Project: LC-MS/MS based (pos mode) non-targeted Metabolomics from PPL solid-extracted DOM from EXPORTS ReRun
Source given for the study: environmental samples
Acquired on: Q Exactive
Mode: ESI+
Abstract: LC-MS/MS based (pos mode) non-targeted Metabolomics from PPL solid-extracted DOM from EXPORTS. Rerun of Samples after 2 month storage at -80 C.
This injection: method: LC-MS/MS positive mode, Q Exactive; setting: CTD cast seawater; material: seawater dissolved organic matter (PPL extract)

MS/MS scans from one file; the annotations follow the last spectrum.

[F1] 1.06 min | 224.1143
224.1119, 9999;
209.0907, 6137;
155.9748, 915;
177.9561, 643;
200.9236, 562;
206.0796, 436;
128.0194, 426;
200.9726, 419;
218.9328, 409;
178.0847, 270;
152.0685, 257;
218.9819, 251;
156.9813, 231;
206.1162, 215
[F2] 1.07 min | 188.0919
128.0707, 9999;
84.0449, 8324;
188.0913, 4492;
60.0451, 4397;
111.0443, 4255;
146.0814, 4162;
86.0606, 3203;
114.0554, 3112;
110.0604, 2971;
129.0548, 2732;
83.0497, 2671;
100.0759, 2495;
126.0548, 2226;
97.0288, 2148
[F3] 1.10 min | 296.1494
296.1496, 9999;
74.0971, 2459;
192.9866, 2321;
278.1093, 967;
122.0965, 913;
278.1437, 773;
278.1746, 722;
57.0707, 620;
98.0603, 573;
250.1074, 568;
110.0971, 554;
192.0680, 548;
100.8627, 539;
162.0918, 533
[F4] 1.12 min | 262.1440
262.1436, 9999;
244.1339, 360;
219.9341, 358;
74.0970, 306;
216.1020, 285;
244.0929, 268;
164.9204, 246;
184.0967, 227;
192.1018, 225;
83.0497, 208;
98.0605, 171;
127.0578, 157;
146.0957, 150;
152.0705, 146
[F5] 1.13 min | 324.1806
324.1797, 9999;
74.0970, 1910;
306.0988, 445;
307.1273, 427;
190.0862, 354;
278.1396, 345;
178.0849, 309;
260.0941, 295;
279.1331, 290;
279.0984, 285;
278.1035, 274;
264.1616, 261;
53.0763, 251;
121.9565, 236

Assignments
F1 (224.1143): Unknown.
F2 (188.0919): The ion is C8H14NO4+. (p = 1.00)
F3 (296.1494): The ion is C15H22NO5+. This ion alone may not settle the call. (p = 0.94)
F4 (262.1440): The ion is C15H20NO3+.
Chance of each structure for C15H19NO3 [M+H]+: CC1=C2C3OC(=O)C(C)C3CCC2(C)C=CC1=NO: 0.11; none of these: 0.89
F5 (324.1806): The ion is C17H26NO5+. This ion alone may not settle the call.
